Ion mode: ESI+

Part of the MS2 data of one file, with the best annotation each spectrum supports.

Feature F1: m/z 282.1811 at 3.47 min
{"x": [110.0713, 156.0768, 236.1757, 264.1707, 282.1813], "y": [554, 587, 92, 56, 999], "ion": ["C5H8N3+", "C6H10N3O2+", "C13H22N3O+ (loss of CH2O2)", "C14H22N3O2+ (loss of H2O)", "C14H24N3O3+ precursor"]}
Interpretation: [M+H]+ of C14H23N3O3: 3-(1H-imidazol-5-yl)-2-(octanoylamino)propanoic acid, CCCCCCCC(=O)NC(Cc1cnc[nH]1)C(=O)O, or an isomer much like it. Confidence 0.90.
Ranked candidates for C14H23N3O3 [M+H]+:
  3-(1H-imidazol-5-yl)-2-(octanoylamino)propanoic acid, CCCCCCCC(=O)NC(Cc1cnc[nH]1)C(=O)O (18%)
  other (82%)

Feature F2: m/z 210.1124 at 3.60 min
{"x": [55.0542, 120.0444, 138.0550, 174.0913, 192.1018, 210.1124], "y": [200, 999, 144, 105, 145, 379], "ion": ["C4H7+", "C7H6NO+ (loss of C4H10O2)", "C7H8NO2+ (loss of C4H8O)", "C11H12NO+ (loss of 2 H2O)", "C11H14NO2+ (loss of H2O)", "C11H16NO3+ precursor"]}
Interpretation: Ion C11H16NO3+, likely [M+H]+ of C11H15NO3; structure open. Class: Benzene and substituted derivatives. Confidence 0.95.

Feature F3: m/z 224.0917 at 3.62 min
{"x": [134.0600, 162.0550, 206.0812, 224.0919], "y": [490, 674, 999, 895], "ion": ["C8H8NO+ (loss of C3H6O3)", "C9H8NO2+ (loss of C2H6O2)", "C11H12NO3+ (loss of H2O)", "C11H14NO4+ precursor"]}
Interpretation: Ion C11H14NO4+, likely [M+H]+ of C11H13NO4; structure open. Confidence 0.92.

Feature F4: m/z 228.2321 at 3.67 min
{"x": [55.0542, 57.0699, 62.0601, 69.0699, 83.0855, 88.0756, 97.1012, 102.0913, 109.0647, 111.1168, 228.2322], "y": [69, 46, 133, 509, 72, 27, 41, 21, 22, 52, 999], "ion": ["C4H7+", "C4H9+", "C2H8NO+", "C5H9+", "C6H11+", "C4H10NO+", "C7H13+", "C5H12NO+", "", "C8H15+", "C14H30NO+ precursor"]}
Interpretation: Ion formula C14H30NO+; adduct and structure open. Confidence 1.00.

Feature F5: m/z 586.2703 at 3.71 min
{"x": [99.0440, 117.0183, 347.1695, 365.1443, 569.2427, 586.2701], "y": [999, 50, 46, 48, 43, 408], "ion": ["C5H7O2+", "C4H5O4+", "C16H27O8+", "C15H25O10+", "C24H41O15+ (loss of NH3)", "C24H44NO15+ precursor"]}
Interpretation: Tentative composition C24H44NO15+. Confidence 0.51.

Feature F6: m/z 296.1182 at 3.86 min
{"x": [167.0604, 269.1075, 280.0991, 281.0949, 294.1025, 296.1183], "y": [15, 27, 15, 30, 24, 999], "ion": ["C11H7N2+", "C19H13N2+ (loss of HCN)", "C20H12N2+•", "C19H11N3+•", "", "C20H14N3+ precursor"]}
Interpretation: Ion C20H14N3+, likely [M+H]+ of C20H13N3; structure open. Confidence 0.75.

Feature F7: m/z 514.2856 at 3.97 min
{"x": [99.0441, 117.0547, 161.0811, 249.1333, 347.1707, 497.2593, 514.2856], "y": [999, 33, 32, 156, 44, 198, 325], "ion": ["C5H7O2+", "", "", "C11H21O6+", "", "C22H41O12+ (loss of NH3)", "C22H44NO12+ precursor"]}
Interpretation: Ion C22H44NO12+, likely [M+NH4]+ of C22H40O12; structure open. Confidence 0.95.
Ranked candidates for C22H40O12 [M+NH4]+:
  C=CC(=O)OCCOCCOCCOCCOCCOCCOCCOCCOCCC(=O)O (6%)
  O=C1CCOCCOCCOCCOCCOC(=O)CCOCCOCCOCCOCCO1 (in silico) (5%)
  other (89%)

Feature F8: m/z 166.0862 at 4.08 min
{"x": [120.0807, 130.0651, 148.0757, 166.0861], "y": [217, 422, 999, 720], "ion": ["C8H10N+ (loss of CH2O2)", "C9H8N+ (loss of 2 H2O)", "C9H10NO+ (loss of H2O)", "C9H12NO2+ precursor"]}
Interpretation: Ion C9H12NO2+, likely [M+H]+ of C9H11NO2; structure open. Confidence 0.98.
Ranked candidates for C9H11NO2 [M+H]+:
  2-(Ethylamino)benzoic acid, CCNc1ccccc1C(=O)O (37%)
  2-(Dimethylamino)benzoic acid, CN(C)c1ccccc1C(=O)O (6%)
  other (57%)

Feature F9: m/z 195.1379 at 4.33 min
{"x": [93.0698, 121.1012, 137.0961, 177.1274, 195.1378], "y": [276, 765, 999, 268, 526], "ion": ["C7H9+", "C9H13+ (loss of C3H6O2)", "C9H13O+ (loss of C3H6O)", "C12H17O+ (loss of H2O)", "C12H19O2+ precursor"]}
Interpretation: Ion formula C12H19O2+; adduct and structure open. Confidence 0.99.

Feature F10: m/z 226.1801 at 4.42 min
{"x": [55.0179, 55.0543, 57.0699, 67.0543, 69.0699, 71.0856, 79.0542, 81.0699, 83.0855, 86.0600, 93.0699, 95.0855, 97.0649, 97.1012, 100.0756, 107.0856, 111.0805, 121.1012, 124.1121, 163.1484, 180.1747, 181.1590, 198.1853, 208.1694, 226.1803], "y": [66, 434, 189, 153, 316, 69, 118, 352, 403, 68, 166, 278, 90, 177, 75, 182, 73, 128, 64, 207, 360, 89, 109, 93, 999], "ion": ["C3H3O+", "C4H7+", "C4H9+", "C5H7+", "C5H9+", "C5H11+", "C6H7+", "C6H9+", "C6H11+", "", "C7H9+", "C7H11+", "C6H9O+", "C7H13+", "C5H10NO+", "C8H11+", "C7H11O+", "C9H13+", "C8H14N+", "C12H19+ (loss of CH5NO2)", "C12H22N+ (loss of CH2O2)", "C12H21O+ (loss of CH3NO)", "", "", "C13H24NO2+ precursor"]}
Interpretation: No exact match. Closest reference: FA 13:1;O2 ([M+H-H2O]+ 227.1642), shifted by -0.9840 (+HN -O). 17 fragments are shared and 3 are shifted. Ion formula C13H24NO2+. Most simply O replaced by NH (such as acid to amide), position undetermined. The formula is firmer than the structure.

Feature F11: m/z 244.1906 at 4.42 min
{"x": [55.0543, 69.0699, 81.0699, 83.0855, 95.0855, 97.1011, 107.0854, 180.1748, 226.1802], "y": [166, 136, 181, 193, 133, 123, 101, 136, 999], "ion": ["C4H7+", "C5H9+", "C6H9+", "C6H11+", "C7H11+", "C7H13+", "C8H11+", "C12H22N+ (loss of CH2O2 + H2O)", "C13H24NO2+ (loss of H2O)"]}
Interpretation: Ion C13H26NO3+, likely [M+H]+ of C13H25NO3; structure open. Class: Fatty Acyls. Confidence 0.96.

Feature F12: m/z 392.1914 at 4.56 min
{"x": [55.0178, 99.0441, 171.0653, 375.1642, 392.1913], "y": [41, 999, 62, 36, 165], "ion": ["C3H3O+", "C5H7O2+", "C8H11O4+", "", "C17H30NO9+ precursor"]}
Interpretation: Ion C17H30NO9+, likely [M+NH4]+ of C17H26O9; structure open. Class: Carboxylic acids and derivatives. Confidence 0.95.
Ranked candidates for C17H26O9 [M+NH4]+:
  C=CC(=O)OCCOCCOCCOCCOC(=O)CCOC(=O)C=C (in silico) (17%)
  other (83%)
